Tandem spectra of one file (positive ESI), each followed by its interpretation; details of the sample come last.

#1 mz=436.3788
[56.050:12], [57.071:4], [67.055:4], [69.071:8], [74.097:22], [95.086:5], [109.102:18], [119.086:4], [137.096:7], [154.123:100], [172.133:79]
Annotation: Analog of FA 18:1 amide of gamma-aminobutyric acid; mass difference +68.0626, +C5H8. That gives C27H49NO3 ([M+H]+). The scaffold is a hypothesis. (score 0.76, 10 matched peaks). Eluted at 11.1 min.
Peaks:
- 172.133: C9H18NO2+
- 154.123: C9H16NO+
- 137.096: C9H13O+
- 109.102: C8H13+
- 95.086: C7H11+
- 69.071: C5H9+
- 67.055: C5H7+
- 57.071: C4H9+

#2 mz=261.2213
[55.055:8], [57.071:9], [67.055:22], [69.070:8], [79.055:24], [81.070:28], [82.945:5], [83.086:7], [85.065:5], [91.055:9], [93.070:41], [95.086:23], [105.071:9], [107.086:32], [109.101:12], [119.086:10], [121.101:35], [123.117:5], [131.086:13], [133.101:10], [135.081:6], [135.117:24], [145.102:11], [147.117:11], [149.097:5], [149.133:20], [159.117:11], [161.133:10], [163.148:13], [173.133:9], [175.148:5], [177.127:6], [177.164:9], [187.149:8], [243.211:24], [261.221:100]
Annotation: The ion is C18H29O+. Eluted at 10.5 min.
Peaks:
- 261.221: C18H29O+ precursor
- 243.211: C18H27+ (H2O lost)
- 187.149: C14H19+ (C4H10O lost)
- 177.164: C13H21+ (C5H8O lost)
- 175.148: C13H19+ (C5H10O lost)
- 173.133: C13H17+ (C5H12O lost)
- 163.148: C12H19+ (C6H10O lost)
- 161.133: C12H17+
- 159.117: C12H15+
- 149.133: C11H17+
- 149.097: C10H13O+
- 147.117: C11H15+
- 145.102: C11H13+
- 135.117: C10H15+
- 135.081: C9H11O+
- 133.101: C10H13+
- 131.086: C10H11+
- 123.117: C9H15+
- 121.101: C9H13+
- 119.086: C9H11+
- 109.101: C8H13+
- 107.086: C8H11+
- 105.071: C8H9+
- 95.086: C7H11+
- 93.070: C7H9+
- 91.055: C7H7+
- 85.065: C5H9O+
- 83.086: C6H11+
- 81.070: C6H9+
- 79.055: C6H7+
- 69.070: C5H9+
- 67.055: C5H7+
- 57.071: C4H9+
- 55.055: C4H7+

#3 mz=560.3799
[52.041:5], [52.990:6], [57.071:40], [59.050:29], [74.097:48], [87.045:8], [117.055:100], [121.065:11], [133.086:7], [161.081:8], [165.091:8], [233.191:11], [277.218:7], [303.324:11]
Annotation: The ion is C29H54NO9+. Likely class: Benzene and substituted derivatives. Eluted at 10.4 min.
Peaks:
- 233.191: C16H25O+
- 165.091: C10H13O2+
- 161.081: C7H13O4+
- 133.086: C6H13O3+
- 121.065: C8H9O+
- 117.055: C5H9O3+
- 87.045: C4H7O2+
- 59.050: C3H7O+
- 57.071: C4H9+

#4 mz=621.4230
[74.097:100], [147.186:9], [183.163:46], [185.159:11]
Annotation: No annotation. Eluted at 10.9 min.

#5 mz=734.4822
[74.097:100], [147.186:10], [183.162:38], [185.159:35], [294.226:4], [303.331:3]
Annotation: Not annotated. Eluted at 10.9 min.

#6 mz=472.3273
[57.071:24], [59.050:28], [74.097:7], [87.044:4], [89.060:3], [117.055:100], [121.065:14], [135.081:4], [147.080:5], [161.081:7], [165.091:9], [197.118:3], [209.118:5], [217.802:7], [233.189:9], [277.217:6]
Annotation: Likely formula C25H42O7 ([M+NH4]+, ion C25H46NO7+). Likely class: Benzene and substituted derivatives. Eluted at 10.4 min.
Candidates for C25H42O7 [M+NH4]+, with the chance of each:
- COC(=O)COCCOCCOCCOCCOc1ccc(C(C)(C)CC(C)(C)C)cc1 (in silico): 0.21
- CCCCCCCCc1ccc(OCCOCCOCCOCCOCC(=O)OC)cc1: 0.04
- other: 0.75
Peaks:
- 277.217: C18H29O2+
- 209.118: C12H17O3+
- 165.091: C10H13O2+
- 161.081: C7H13O4+
- 147.080: C10H11O+
- 135.081: C9H11O+
- 121.065: C8H9O+
- 117.055: C5H9O3+
- 59.050: C3H7O+
- 57.071: C4H9+

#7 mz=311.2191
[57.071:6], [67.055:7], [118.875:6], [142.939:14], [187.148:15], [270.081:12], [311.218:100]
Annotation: Not annotated. Eluted at 10.7 min.

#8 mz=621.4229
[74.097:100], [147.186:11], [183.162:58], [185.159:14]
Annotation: Unassigned. Eluted at 11.1 min.

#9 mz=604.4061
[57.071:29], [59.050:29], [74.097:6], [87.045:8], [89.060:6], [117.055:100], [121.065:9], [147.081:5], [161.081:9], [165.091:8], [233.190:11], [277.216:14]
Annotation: Likely formula C31H54O10 ([M+NH4]+, ion C31H58NO10+). Likely class: Benzene and substituted derivatives. Eluted at 10.3 min.
Candidates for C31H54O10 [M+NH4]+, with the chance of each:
- COC(=O)COCCOCCOCCOCCOCCOCCOCCOc1ccc(C(C)(C)CC(C)(C)C)cc1 (in silico): 0.17
- CCCCCCCCc1ccc(OCCOCCOCCOCCOCCOCCOCCOCC(=O)OC)cc1: 0.10
- other: 0.73
Peaks:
- 277.216: C18H29O2+
- 233.190: C16H25O+
- 165.091: C10H13O2+
- 161.081: C7H13O4+
- 147.081: C10H11O+
- 121.065: C8H9O+
- 117.055: C5H9O3+
- 89.060: C4H9O2+
- 87.045: C4H7O2+
- 59.050: C3H7O+
- 57.071: C4H9+

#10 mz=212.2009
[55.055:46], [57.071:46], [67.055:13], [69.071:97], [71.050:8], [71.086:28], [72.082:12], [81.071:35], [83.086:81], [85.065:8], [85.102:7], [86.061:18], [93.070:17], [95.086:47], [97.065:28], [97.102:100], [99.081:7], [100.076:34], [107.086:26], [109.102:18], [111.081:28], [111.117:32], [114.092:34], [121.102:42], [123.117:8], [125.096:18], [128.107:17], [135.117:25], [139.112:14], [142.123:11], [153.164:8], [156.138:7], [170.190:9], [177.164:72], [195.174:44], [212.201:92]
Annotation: The ion is C13H26NO+. Eluted at 10.8 min.
Peaks:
- 212.201: C13H26NO+ precursor
- 195.174: C13H23O+ (NH3 lost)
- 177.164: C13H21+ (H2O + NH3 lost)
- 170.190: C11H24N+ (C2H2O lost)
- 156.138: C9H18NO+ (C4H8 lost)
- 153.164: C11H21+ (C2H5NO lost)
- 142.123: C8H16NO+ (C5H10 lost)
- 139.112: C9H15O+ (C4H11N lost)
- 135.117: C10H15+ (C3H11NO lost)
- 128.107: C7H14NO+ (C6H12 lost)
- 125.096: C8H13O+ (C5H13N lost)
- 123.117: C9H15+ (C4H11NO lost)
- 114.092: C6H12NO+ (C7H14 lost)
- 111.117: C8H15+
- 111.081: C7H11O+
- 109.102: C8H13+
- 107.086: C8H11+
- 100.076: C5H10NO+
- 99.081: C6H11O+
- 97.102: C7H13+
- 97.065: C6H9O+
- 95.086: C7H11+
- 93.070: C7H9+
- 86.061: C4H8NO+
- 85.102: C6H13+
- 85.065: C5H9O+
- 83.086: C6H11+
- 81.071: C6H9+
- 72.082: C4H10N+
- 71.086: C5H11+
- 71.050: C4H7O+
- 69.071: C5H9+
- 67.055: C5H7+
- 57.071: C4H9+
- 55.055: C4H7+

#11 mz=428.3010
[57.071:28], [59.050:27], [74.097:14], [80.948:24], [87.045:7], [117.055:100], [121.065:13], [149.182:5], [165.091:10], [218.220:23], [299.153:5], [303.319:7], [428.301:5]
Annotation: Likely formula C23H38O6 ([M+NH4]+, ion C23H42NO6+). Eluted at 10.5 min.
Candidates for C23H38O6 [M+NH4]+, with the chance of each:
- COC(=O)COCCOCCOCCOc1ccc(C(C)(C)CC(C)(C)C)cc1 (in silico): 0.17
- other: 0.83
Peaks:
- 428.301: C23H42NO6+ precursor
- 165.091: C10H13O2+
- 121.065: C8H9O+
- 117.055: C5H9O3+
- 87.045: C4H7O2+
- 59.050: C3H7O+
- 57.071: C4H9+

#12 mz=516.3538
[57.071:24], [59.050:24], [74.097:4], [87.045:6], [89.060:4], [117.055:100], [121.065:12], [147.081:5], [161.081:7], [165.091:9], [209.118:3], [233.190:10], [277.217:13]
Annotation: Likely formula C27H46O8 ([M+NH4]+, ion C27H50NO8+). Likely class: Benzene and substituted derivatives. Eluted at 10.4 min.
Candidates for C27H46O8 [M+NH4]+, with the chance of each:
- COC(=O)COCCOCCOCCOCCOCCOc1ccc(C(C)(C)CC(C)(C)C)cc1 (in silico): 0.23
- other: 0.77
Peaks:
- 277.217: C18H29O2+
- 233.190: C16H25O+
- 165.091: C10H13O2+
- 161.081: C7H13O4+
- 147.081: C10H11O+
- 121.065: C8H9O+
- 117.055: C5H9O3+
- 87.045: C4H7O2+
- 59.050: C3H7O+
- 57.071: C4H9+

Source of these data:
Source given for the study: environmental samples
Mass spectrometer: Q Exactive HF
Study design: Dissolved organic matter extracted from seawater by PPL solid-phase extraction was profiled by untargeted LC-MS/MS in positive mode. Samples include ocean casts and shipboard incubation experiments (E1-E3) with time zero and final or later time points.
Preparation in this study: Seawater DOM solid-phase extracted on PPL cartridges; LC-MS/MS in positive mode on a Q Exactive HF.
Setting: incubation experiment E2
Extract: PPL solid-phase extraction
Material: seawater dissolved organic matter
Method: LC-MS/MS positive mode, Q Exactive HF
Title: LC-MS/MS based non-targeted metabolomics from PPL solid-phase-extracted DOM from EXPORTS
